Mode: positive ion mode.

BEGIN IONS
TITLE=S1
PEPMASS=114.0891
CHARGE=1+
55.0175 7 C3H3O+ (C3H9N lost)
56.9649 6
68.9969 7
69.0698 18 C5H9+ (CH3NO lost)
71.0286 4
72.0807 4 C4H10N+ (C2H2O lost)
79.0543 33 C6H7+ (H2O + NH3 lost)
80.0343 18
80.0574 3
81.0328 5
83.0387 4
96.0809 11 C6H10N+ (H2O lost)
97.0090 6
114.0914 100 C6H12NO+ precursor
END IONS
Ion formula C6H12NO+; adduct and structure open. Retention time: 175 s.

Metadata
Organism: Taonia atomaria
Acquired on: LCMS q-TOF
Material: thallus surface
Extract: methanol surface dip (5 s)
Study: Taonia atomaria intrathallE project LCMS pos
